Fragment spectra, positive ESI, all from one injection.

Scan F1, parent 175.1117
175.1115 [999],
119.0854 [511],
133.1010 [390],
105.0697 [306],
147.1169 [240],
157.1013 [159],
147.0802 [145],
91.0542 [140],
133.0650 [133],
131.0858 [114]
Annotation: The ion is C12H15O+. Observed at 227 s.
Fragment ions: 91.0542: C7H7+ (loss of C5H8O) | 105.0697: C8H9+ (loss of C4H6O) | 119.0854: C9H11+ (loss of C3H4O) | 131.0858: C10H11+ (loss of C2H4O) | 133.0650: C9H9O+ (loss of C3H6) | 133.1010: C10H13+ (loss of C2H2O) | 147.0802: C10H11O+ (loss of C2H4) | 147.1169: C11H15+ (loss of CO) | 157.1013: C12H13+ (loss of H2O) | 175.1115: C12H15O+ precursor

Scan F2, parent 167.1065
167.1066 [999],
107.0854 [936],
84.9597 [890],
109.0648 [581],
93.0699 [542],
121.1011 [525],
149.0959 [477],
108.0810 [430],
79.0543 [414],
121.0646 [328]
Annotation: The ion is C10H15O2+. Observed at 236 s.
Fragment ions: 79.0543: C6H7+ (loss of C4H8O2) | 93.0699: C7H9+ (loss of C3H6O2) | 107.0854: C8H11+ (loss of C2H4O2) | 109.0648: C7H9O+ (loss of C3H6O) | 121.0646: C8H9O+ (loss of C2H6O) | 121.1011: C9H13+ (loss of CH2O2) | 149.0959: C10H13O+ (loss of H2O) | 167.1066: C10H15O2+ precursor

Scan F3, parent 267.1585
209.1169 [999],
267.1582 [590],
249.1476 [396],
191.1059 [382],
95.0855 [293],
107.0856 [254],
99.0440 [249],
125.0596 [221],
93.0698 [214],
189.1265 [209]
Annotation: The ion is C15H23O4+. Observed at 238 s.
Fragment ions: 93.0698: C7H9+ (loss of C8H14O4) | 95.0855: C7H11+ (loss of C8H12O4) | 99.0440: C5H7O2+ (loss of C10H16O2) | 107.0856: C8H11+ (loss of C7H12O4) | 125.0596: C7H9O2+ (loss of C8H14O2) | 189.1265: C13H17O+ (loss of C2H6O3) | 191.1059: C12H15O2+ (loss of C3H8O2) | 209.1169: C12H17O3+ (loss of C3H6O) | 249.1476: C15H21O3+ (loss of H2O) | 267.1582: C15H23O4+ precursor

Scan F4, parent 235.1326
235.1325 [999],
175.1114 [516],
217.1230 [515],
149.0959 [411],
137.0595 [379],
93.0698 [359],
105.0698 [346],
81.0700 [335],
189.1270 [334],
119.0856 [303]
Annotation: The ion is C14H19O3+. Observed at 244 s.
Fragment ions: 81.0700: C6H9+ (loss of C8H10O3) | 93.0698: C7H9+ (loss of C7H10O3) | 105.0698: C8H9+ (loss of C6H10O3) | 119.0856: C9H11+ (loss of C5H8O3) | 137.0595: C8H9O2+ (loss of C6H10O) | 149.0959: C10H13O+ (loss of C4H6O2) | 175.1114: C12H15O+ (loss of C2H4O2) | 189.1270: C13H17O+ (loss of CH2O2) | 217.1230: C14H17O2+ (loss of H2O) | 235.1325: C14H19O3+ precursor

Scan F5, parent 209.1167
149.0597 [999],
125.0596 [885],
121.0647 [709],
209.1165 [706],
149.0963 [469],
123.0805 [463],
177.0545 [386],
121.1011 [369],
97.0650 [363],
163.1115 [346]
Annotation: The ion is C12H17O3+. Observed at 225 s.
Fragment ions: 97.0650: C6H9O+ (loss of C6H8O2) | 121.0647: C8H9O+ (loss of C4H8O2) | 121.1011: C9H13+ (loss of C3H4O3) | 123.0805: C8H11O+ (loss of C4H6O2) | 125.0596: C7H9O2+ (loss of C5H8O) | 149.0597: C9H9O2+ (loss of C3H8O) | 149.0963: C10H13O+ (loss of C2H4O2) | 163.1115: C11H15O+ (loss of CH2O2) | 209.1165: C12H17O3+ precursor

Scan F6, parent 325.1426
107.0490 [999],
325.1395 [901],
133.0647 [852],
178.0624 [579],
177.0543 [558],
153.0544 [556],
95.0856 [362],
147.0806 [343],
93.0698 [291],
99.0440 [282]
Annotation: Unassigned. Observed at 256 s.

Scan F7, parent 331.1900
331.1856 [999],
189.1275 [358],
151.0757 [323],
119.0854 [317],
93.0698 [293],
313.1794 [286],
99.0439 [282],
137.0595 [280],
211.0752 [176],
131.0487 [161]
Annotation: Unassigned. Observed at 235 s.

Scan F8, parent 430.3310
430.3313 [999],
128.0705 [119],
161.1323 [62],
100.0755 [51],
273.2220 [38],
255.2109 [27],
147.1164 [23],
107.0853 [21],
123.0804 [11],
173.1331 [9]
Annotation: The ion is C27H44NO3+. Observed at 225 s.
Fragment ions: 100.0755: C5H10NO+ | 107.0853: C8H11+ | 123.0804: C8H11O+ | 128.0705: C6H10NO2+ | 147.1164: C11H15+ | 161.1323: C12H17+ | 173.1331: C13H17+ | 255.2109: C19H27+ (loss of C8H17NO3) | 273.2220: C19H29O+ (loss of C8H15NO2) | 430.3313: C27H44NO3+ precursor

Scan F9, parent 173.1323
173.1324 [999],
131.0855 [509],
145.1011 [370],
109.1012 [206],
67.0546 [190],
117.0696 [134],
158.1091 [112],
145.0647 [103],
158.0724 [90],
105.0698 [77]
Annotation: The ion is C13H17+. Observed at 249 s.
Ranked candidates: 1,1,6-Trimethyl-1,2-dihydronaphthalene, Cc1ccc2c(c1)C=CCC2(C)C as [M+H]+ 19% | 4,6,7-trimethyl-1,2,3,4-tetrahydronaphthalen-1-ol, Cc1cc2c(cc1C)C(O)CCC2C as [M+H-H2O]+ 9% | 2,2,4,7-tetramethyl-1,3-dihydroinden-1-ol, Cc1ccc(C)c2c1CC(C)(C)C2O as [M+H-H2O]+ 5% | something else 67%
Fragment ions: 67.0546: C5H7+ (loss of C8H10) | 105.0698: C8H9+ (loss of C5H8) | 109.1012: C8H13+ (loss of C5H4) | 117.0696: C9H9+ (loss of C4H8) | 131.0855: C10H11+ (loss of C3H6) | 145.1011: C11H13+ (loss of C2H4) | 158.1091: C12H14+• | 173.1324: C13H17+ precursor

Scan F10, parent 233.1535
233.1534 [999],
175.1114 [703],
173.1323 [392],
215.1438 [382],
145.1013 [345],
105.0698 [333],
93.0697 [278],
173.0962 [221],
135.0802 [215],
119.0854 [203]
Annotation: The ion is C15H21O2+. Observed at 244 s.
Fragment ions: 93.0697: C7H9+ (loss of C8H12O2) | 105.0698: C8H9+ (loss of C7H12O2) | 119.0854: C9H11+ (loss of C6H10O2) | 135.0802: C9H11O+ (loss of C6H10O) | 145.1013: C11H13+ (loss of C4H8O2) | 173.0962: C12H13O+ (loss of C3H8O) | 173.1323: C13H17+ (loss of C2H4O2) | 175.1114: C12H15O+ (loss of C3H6O) | 215.1438: C15H19O+ (loss of H2O) | 233.1534: C15H21O2+ precursor

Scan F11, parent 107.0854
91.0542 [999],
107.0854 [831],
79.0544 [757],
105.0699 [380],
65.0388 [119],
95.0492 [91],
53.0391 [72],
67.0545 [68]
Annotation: The ion is C8H11+. Observed at 239 s.
Fragment ions: 53.0391: C4H5+ (loss of C4H6) | 65.0388: C5H5+ (loss of C3H6) | 67.0545: C5H7+ (loss of C3H4) | 79.0544: C6H7+ (loss of C2H4) | 91.0542: C7H7+ (loss of CH4) | 107.0854: C8H11+ precursor

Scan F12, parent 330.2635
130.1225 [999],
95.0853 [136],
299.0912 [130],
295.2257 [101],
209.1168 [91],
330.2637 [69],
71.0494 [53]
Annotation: The ion is C18H36NO4+. Observed at 244 s.
Fragment ions: 71.0494: C4H7O+ | 95.0853: C7H11+ | 130.1225: C7H16NO+ | 295.2257: C18H31O3+ (loss of H2O + NH3) | 330.2637: C18H36NO4+ precursor

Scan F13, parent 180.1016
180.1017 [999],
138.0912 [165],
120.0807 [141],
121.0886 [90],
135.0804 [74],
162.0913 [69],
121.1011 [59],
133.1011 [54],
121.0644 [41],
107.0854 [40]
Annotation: The ion is C10H14NO2+. Observed at 243 s.
Fragment ions: 107.0854: C8H11+ (loss of C2H3NO2) | 120.0807: C8H10N+ (loss of C2H4O2) | 121.0644: C8H9O+ (loss of C2H5NO) | 121.0886: C8H11N+• | 121.1011: C9H13+ (loss of CHNO2) | 135.0804: C9H11O+ (loss of CH3NO) | 138.0912: C8H12NO+ (loss of C2H2O) | 162.0913: C10H12NO+ (loss of H2O) | 180.1017: C10H14NO2+ precursor

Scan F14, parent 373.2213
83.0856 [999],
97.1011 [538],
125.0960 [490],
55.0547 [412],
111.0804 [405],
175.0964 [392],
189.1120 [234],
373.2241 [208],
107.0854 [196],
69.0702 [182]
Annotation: Tentative composition C19H33O7+. Observed at 247 s.
Fragment ions: 55.0547: C4H7+ | 69.0702: C5H9+ | 83.0856: C6H11+ | 97.1011: C7H13+ | 107.0854: C8H11+ | 111.0804: C7H11O+ | 125.0960: C8H13O+ | 175.0964: C8H15O4+ (loss of C11H18O3) | 189.1120: C9H17O4+ (loss of C10H16O3) | 373.2241: C19H33O7+ precursor

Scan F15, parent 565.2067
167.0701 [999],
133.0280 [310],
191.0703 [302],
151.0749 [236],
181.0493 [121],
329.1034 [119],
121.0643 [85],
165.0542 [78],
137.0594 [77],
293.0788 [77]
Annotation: The ion is C31H33O10+. Observed at 257 s.
Fragment ions: 121.0643: C8H9O+ | 133.0280: C8H5O2+ | 137.0594: C8H9O2+ | 151.0749: C9H11O2+ | 165.0542: C9H9O3+ | 167.0701: C9H11O3+ | 181.0493: C9H9O4+ | 191.0703: C11H11O3+

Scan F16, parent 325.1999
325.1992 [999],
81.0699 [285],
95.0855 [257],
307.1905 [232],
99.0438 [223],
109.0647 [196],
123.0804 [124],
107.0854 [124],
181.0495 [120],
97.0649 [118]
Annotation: The ion is C18H29O5+. Observed at 245 s.
Fragment ions: 81.0699: C6H9+ | 95.0855: C7H11+ | 97.0649: C6H9O+ | 99.0438: C5H7O2+ | 107.0854: C8H11+ | 109.0647: C7H9O+ | 123.0804: C8H11O+ | 181.0495: C9H9O4+ (loss of C9H20O) | 307.1905: C18H27O4+ (loss of H2O) | 325.1992: C18H29O5+ precursor

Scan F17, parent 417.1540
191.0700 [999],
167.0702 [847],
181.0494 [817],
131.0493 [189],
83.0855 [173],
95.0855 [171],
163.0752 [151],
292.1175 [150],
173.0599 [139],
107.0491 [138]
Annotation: The ion is C22H25O8+. Observed at 240 s.
Fragment ions: 83.0855: C6H11+ | 95.0855: C7H11+ | 107.0491: C7H7O+ | 131.0493: C9H7O+ | 163.0752: C10H11O2+ | 167.0702: C9H11O3+ | 173.0599: C11H9O2+ | 181.0494: C9H9O4+ | 191.0700: C11H11O3+

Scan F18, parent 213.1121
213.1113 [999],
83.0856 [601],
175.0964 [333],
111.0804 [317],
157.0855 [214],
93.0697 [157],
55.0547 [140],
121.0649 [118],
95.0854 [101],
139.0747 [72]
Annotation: The ion is C11H17O4+. Observed at 243 s.
Fragment ions: 55.0547: C4H7+ (loss of C7H10O4) | 83.0856: C6H11+ (loss of C5H6O4) | 93.0697: C7H9+ (loss of C4H8O4) | 95.0854: C7H11+ (loss of C4H6O4) | 111.0804: C7H11O+ (loss of C4H6O3) | 121.0649: C8H9O+ (loss of C3H8O3) | 139.0747: C8H11O2+ (loss of C3H6O2) | 157.0855: C8H13O3+ (loss of C3H4O) | 175.0964: C8H15O4+ (loss of C3H2) | 213.1113: C11H17O4+ precursor

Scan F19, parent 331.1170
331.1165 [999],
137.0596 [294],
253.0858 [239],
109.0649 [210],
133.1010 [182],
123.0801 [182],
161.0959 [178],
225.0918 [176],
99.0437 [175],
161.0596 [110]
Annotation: Tentative composition C18H19O6+. Observed at 224 s.
Fragment ions: 99.0437: C5H7O2+ | 109.0649: C7H9O+ | 123.0801: C8H11O+ | 133.1010: C10H13+ (loss of C8H6O6) | 137.0596: C8H9O2+ (loss of C10H10O4) | 161.0596: C10H9O2+ (loss of C8H10O4) | 161.0959: C11H13O+ (loss of C7H6O5) | 225.0918: C15H13O2+ (loss of C3H6O4) | 253.0858: C16H13O3+ (loss of C2H6O3) | 331.1165: C18H19O6+ precursor

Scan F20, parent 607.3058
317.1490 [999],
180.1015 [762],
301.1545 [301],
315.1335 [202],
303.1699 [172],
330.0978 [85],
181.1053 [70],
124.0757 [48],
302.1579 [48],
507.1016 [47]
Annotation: Unknown. Observed at 241 s.

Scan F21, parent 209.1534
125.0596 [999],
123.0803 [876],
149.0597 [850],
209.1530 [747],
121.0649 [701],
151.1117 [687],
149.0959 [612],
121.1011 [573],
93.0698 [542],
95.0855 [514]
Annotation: Likely formula C13H20O2 ([M+H]+, ion C13H21O2+). Observed at 257 s.
Fragment ions: 93.0698: C7H9+ (loss of C6H12O2) | 95.0855: C7H11+ (loss of C6H10O2) | 121.0649: C8H9O+ (loss of C5H12O) | 121.1011: C9H13+ (loss of C4H8O2) | 123.0803: C8H11O+ (loss of C5H10O) | 125.0596: C7H9O2+ (loss of C6H12) | 149.0959: C10H13O+ (loss of C3H8O) | 151.1117: C10H15O+ (loss of C3H6O) | 209.1530: C13H21O2+ precursor

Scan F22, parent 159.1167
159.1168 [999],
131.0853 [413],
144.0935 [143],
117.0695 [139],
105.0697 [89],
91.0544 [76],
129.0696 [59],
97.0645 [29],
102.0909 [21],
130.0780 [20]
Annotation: The ion is C12H15+. Observed at 242 s.
Fragment ions: 91.0544: C7H7+ (loss of C5H8) | 105.0697: C8H9+ (loss of C4H6) | 117.0695: C9H9+ (loss of C3H6) | 129.0696: C10H9+ (loss of C2H6) | 131.0853: C10H11+ (loss of C2H4) | 144.0935: C11H12+• | 159.1168: C12H15+ precursor

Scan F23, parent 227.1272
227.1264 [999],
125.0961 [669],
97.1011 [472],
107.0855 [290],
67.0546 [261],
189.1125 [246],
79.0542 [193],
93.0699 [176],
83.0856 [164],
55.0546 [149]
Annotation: The ion is C12H19O4+. Observed at 230 s.
Fragment ions: 55.0546: C4H7+ (loss of C8H12O4) | 67.0546: C5H7+ (loss of C7H12O4) | 79.0542: C6H7+ (loss of C6H12O4) | 83.0856: C6H11+ (loss of C6H8O4) | 93.0699: C7H9+ (loss of C5H10O4) | 97.1011: C7H13+ (loss of C5H6O4) | 107.0855: C8H11+ (loss of C4H8O4) | 125.0961: C8H13O+ (loss of C4H6O3) | 189.1125: C9H17O4+ (loss of C3H2) | 227.1264: C12H19O4+ precursor

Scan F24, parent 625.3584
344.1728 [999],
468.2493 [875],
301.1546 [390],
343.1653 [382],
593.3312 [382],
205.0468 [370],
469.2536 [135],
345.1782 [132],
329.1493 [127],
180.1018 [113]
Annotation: Likely formula C34H48N4O7 ([M+H]+, ion C34H49N4O7+). Likely class: Tetrapyrroles and derivatives. Observed at 228 s.
Fragment ions: 180.1018: C10H14NO2+ | 301.1546: C17H21N2O3+ | 329.1493: C18H21N2O4+ | 343.1653: C19H23N2O4+ | 344.1728: C19H24N2O4+• | 468.2493: C26H34N3O5+ (loss of C8H15NO2) | 593.3312: C33H45N4O6+ (loss of CH4O)

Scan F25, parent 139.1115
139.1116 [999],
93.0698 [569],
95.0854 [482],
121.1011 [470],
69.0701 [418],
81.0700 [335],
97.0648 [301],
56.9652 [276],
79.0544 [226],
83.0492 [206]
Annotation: The ion is C9H15O+. Observed at 223 s.
Fragment ions: 69.0701: C5H9+ (loss of C4H6O) | 79.0544: C6H7+ (loss of C3H8O) | 81.0700: C6H9+ (loss of C3H6O) | 83.0492: C5H7O+ (loss of C4H8) | 93.0698: C7H9+ (loss of C2H6O) | 95.0854: C7H11+ (loss of C2H4O) | 97.0648: C6H9O+ (loss of C3H6) | 121.1011: C9H13+ (loss of H2O) | 139.1116: C9H15O+ precursor

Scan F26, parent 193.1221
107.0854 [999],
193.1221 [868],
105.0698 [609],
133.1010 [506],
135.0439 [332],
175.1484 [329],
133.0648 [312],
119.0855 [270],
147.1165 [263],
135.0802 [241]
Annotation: The ion is C12H17O2+. Observed at 240 s.
Fragment ions: 105.0698: C8H9+ (loss of C4H8O2) | 107.0854: C8H11+ (loss of C4H6O2) | 119.0855: C9H11+ (loss of C3H6O2) | 133.0648: C9H9O+ (loss of C3H8O) | 133.1010: C10H13+ (loss of C2H4O2) | 135.0439: C8H7O2+ (loss of C4H10) | 135.0802: C9H11O+ (loss of C3H6O) | 147.1165: C11H15+ (loss of CH2O2) | 193.1221: C12H17O2+ precursor

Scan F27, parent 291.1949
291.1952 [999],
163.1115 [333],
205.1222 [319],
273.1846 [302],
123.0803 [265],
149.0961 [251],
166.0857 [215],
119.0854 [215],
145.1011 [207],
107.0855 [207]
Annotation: The ion is C18H27O3+. Observed at 247 s.
Fragment ions: 107.0855: C8H11+ (loss of C10H16O3) | 119.0854: C9H11+ (loss of C9H16O3) | 123.0803: C8H11O+ (loss of C10H16O2) | 145.1011: C11H13+ (loss of C7H14O3) | 149.0961: C10H13O+ (loss of C8H14O2) | 163.1115: C11H15O+ (loss of C7H12O2) | 205.1222: C13H17O2+ (loss of C5H10O) | 273.1846: C18H25O2+ (loss of H2O) | 291.1952: C18H27O3+ precursor

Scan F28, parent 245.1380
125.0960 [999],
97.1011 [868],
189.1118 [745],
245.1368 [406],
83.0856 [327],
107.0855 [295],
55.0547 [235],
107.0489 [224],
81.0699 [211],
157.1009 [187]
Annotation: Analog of Diethyl 2-methyl-3-oxosuccinate (CCOC(=O)C(=O)C(C)C(=O)OCC); mass difference +42.0470, +C3H6. Ion C12H21O5+, neutral C12H20O5. Treat the relationship as a lead only. Observed at 241 s.
Fragment ions: 55.0547: C4H7+ (loss of C8H14O5) | 81.0699: C6H9+ (loss of C6H12O5) | 83.0856: C6H11+ (loss of C6H10O5) | 97.1011: C7H13+ (loss of C5H8O5) | 107.0855: C8H11+ (loss of C4H10O5) | 125.0960: C8H13O+ (loss of C4H8O4) | 189.1118: C9H17O4+ (loss of C3H4O) | 245.1368: C12H21O5+ precursor

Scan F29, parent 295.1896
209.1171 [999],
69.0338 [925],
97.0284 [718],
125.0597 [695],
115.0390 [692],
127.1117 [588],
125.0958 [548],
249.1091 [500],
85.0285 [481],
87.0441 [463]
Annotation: The ion is C17H27O4+. Observed at 228 s.
Fragment ions: 69.0338: C4H5O+ | 85.0285: C4H5O2+ | 87.0441: C4H7O2+ | 97.0284: C5H5O2+ (loss of C12H22O2) | 115.0390: C5H7O3+ (loss of C12H20O) | 125.0597: C7H9O2+ (loss of C10H18O2) | 125.0958: C8H13O+ (loss of C9H14O3) | 127.1117: C8H15O+ (loss of C9H12O3) | 209.1171: C12H17O3+ (loss of C5H10O)

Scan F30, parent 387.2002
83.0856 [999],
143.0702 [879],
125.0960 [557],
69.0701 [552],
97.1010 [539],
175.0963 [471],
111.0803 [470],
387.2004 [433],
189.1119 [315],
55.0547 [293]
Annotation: The ion is C19H31O8+. Observed at 244 s.
Fragment ions: 55.0547: C4H7+ | 69.0701: C5H9+ | 83.0856: C6H11+ | 97.1010: C7H13+ | 111.0803: C7H11O+ | 125.0960: C8H13O+ | 143.0702: C7H11O3+ | 175.0963: C8H15O4+ | 189.1119: C9H17O4+ (loss of C10H14O4) | 387.2004: C19H31O8+ precursor

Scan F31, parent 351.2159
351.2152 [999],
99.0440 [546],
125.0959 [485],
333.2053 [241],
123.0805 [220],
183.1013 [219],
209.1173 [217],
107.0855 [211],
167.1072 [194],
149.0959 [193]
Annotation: The ion is C20H31O5+. Observed at 255 s.
Fragment ions: 99.0440: C5H7O2+ | 107.0855: C8H11+ | 123.0805: C8H11O+ | 125.0959: C8H13O+ | 149.0959: C10H13O+ | 167.1072: C10H15O2+ (loss of C10H16O3) | 183.1013: C10H15O3+ (loss of C10H16O2) | 209.1173: C12H17O3+ (loss of C8H14O2) | 333.2053: C20H29O4+ (loss of H2O) | 351.2152: C20H31O5+ precursor

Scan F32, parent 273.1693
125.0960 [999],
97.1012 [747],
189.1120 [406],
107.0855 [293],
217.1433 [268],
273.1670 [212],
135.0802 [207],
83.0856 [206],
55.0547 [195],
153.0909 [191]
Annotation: Likely formula C14H24O5 ([M+H]+, ion C14H25O5+). Observed at 253 s.
Fragment ions: 55.0547: C4H7+ | 83.0856: C6H11+ (loss of C8H14O5) | 97.1012: C7H13+ (loss of C7H12O5) | 107.0855: C8H11+ (loss of C6H14O5) | 125.0960: C8H13O+ (loss of C6H12O4) | 135.0802: C9H11O+ (loss of C5H14O4) | 153.0909: C9H13O2+ (loss of C5H12O3) | 189.1120: C9H17O4+ (loss of C5H8O) | 217.1433: C11H21O4+ (loss of C3H4O) | 273.1670: C14H25O5+ precursor

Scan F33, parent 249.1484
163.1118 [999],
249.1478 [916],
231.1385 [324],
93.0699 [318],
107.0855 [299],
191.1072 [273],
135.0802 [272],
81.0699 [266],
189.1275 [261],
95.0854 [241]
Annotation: The ion is C15H21O3+. Observed at 255 s.
Fragment ions: 81.0699: C6H9+ (loss of C9H12O3) | 93.0699: C7H9+ (loss of C8H12O3) | 95.0854: C7H11+ (loss of C8H10O3) | 107.0855: C8H11+ (loss of C7H10O3) | 135.0802: C9H11O+ (loss of C6H10O2) | 163.1118: C11H15O+ (loss of C4H6O2) | 189.1275: C13H17O+ (loss of C2H4O2) | 191.1072: C12H15O2+ (loss of C3H6O) | 231.1385: C15H19O2+ (loss of H2O) | 249.1478: C15H21O3+ precursor

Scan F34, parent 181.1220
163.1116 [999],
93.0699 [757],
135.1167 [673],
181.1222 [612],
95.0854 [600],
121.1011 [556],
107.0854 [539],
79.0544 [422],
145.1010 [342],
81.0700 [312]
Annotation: Level 4: C11H16O2 | [M+H]+. Observed at 234 s.
Fragment ions: 79.0544: C6H7+ (loss of C5H10O2) | 81.0700: C6H9+ (loss of C5H8O2) | 93.0699: C7H9+ (loss of C4H8O2) | 95.0854: C7H11+ (loss of C4H6O2) | 107.0854: C8H11+ (loss of C3H6O2) | 121.1011: C9H13+ (loss of C2H4O2) | 135.1167: C10H15+ (loss of CH2O2) | 145.1010: C11H13+ (loss of 2 H2O) | 163.1116: C11H15O+ (loss of H2O) | 181.1222: C11H17O2+ precursor

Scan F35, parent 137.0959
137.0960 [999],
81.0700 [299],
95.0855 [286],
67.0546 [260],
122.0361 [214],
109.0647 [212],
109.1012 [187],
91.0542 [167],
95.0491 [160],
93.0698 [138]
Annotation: The ion is C9H13O+. Observed at 247 s.
Fragment ions: 67.0546: C5H7+ (loss of C4H6O) | 81.0700: C6H9+ (loss of C3H4O) | 91.0542: C7H7+ (loss of C2H6O) | 93.0698: C7H9+ (loss of C2H4O) | 95.0491: C6H7O+ (loss of C3H6) | 95.0855: C7H11+ (loss of C2H2O) | 109.0647: C7H9O+ (loss of C2H4) | 109.1012: C8H13+ (loss of CO) | 137.0960: C9H13O+ precursor

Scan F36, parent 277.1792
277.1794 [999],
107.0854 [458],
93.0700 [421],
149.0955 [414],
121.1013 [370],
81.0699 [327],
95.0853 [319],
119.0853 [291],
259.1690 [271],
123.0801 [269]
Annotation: The ion is C17H25O3+. Observed at 253 s.
Fragment ions: 81.0699: C6H9+ (loss of C11H16O3) | 93.0700: C7H9+ (loss of C10H16O3) | 95.0853: C7H11+ (loss of C10H14O3) | 107.0854: C8H11+ (loss of C9H14O3) | 119.0853: C9H11+ (loss of C8H14O3) | 121.1013: C9H13+ (loss of C8H12O3) | 123.0801: C8H11O+ (loss of C9H14O2) | 149.0955: C10H13O+ (loss of C7H12O2) | 259.1690: C17H23O2+ (loss of H2O) | 277.1794: C17H25O3+ precursor

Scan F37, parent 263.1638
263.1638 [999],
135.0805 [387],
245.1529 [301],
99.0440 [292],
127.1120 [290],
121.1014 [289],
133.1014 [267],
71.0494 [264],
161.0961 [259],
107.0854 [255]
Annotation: The ion is C16H23O3+. Observed at 236 s.
Fragment ions: 71.0494: C4H7O+ (loss of C12H16O2) | 99.0440: C5H7O2+ (loss of C11H16O) | 107.0854: C8H11+ (loss of C8H12O3) | 121.1014: C9H13+ (loss of C7H10O3) | 127.1120: C8H15O+ (loss of C8H8O2) | 133.1014: C10H13+ (loss of C6H10O3) | 135.0805: C9H11O+ (loss of C7H12O2) | 161.0961: C11H13O+ (loss of C5H10O2) | 245.1529: C16H21O2+ (loss of H2O) | 263.1638: C16H23O3+ precursor

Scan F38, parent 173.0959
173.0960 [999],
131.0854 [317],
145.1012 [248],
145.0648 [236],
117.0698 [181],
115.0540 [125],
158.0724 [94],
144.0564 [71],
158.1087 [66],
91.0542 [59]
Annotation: The ion is C12H13O+. Observed at 228 s.
Fragment ions: 91.0542: C7H7+ (loss of C5H6O) | 115.0540: C9H7+ (loss of C3H6O) | 117.0698: C9H9+ (loss of C3H4O) | 131.0854: C10H11+ (loss of C2H2O) | 144.0564: C10H8O+• | 145.0648: C10H9O+ (loss of C2H4) | 145.1012: C11H13+ (loss of CO) | 158.0724: C11H10O+• | 173.0960: C12H13O+ precursor

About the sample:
Sample origin: Homo sapiens
Mass spectrometer: Q Exactive
Preparation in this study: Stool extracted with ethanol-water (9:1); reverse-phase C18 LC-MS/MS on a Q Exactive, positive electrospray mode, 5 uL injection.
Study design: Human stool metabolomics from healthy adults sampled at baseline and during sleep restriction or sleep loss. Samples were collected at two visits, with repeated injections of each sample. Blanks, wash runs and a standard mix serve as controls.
Material: stool
Method: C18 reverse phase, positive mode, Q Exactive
Treatment: sleep restriction/sleep loss
Extract: ethanol-water (9:1)
Time: visit 2
Title: ONR Primary - Stool
Keywords: metabolomics, GNPS, Humans, Sleep
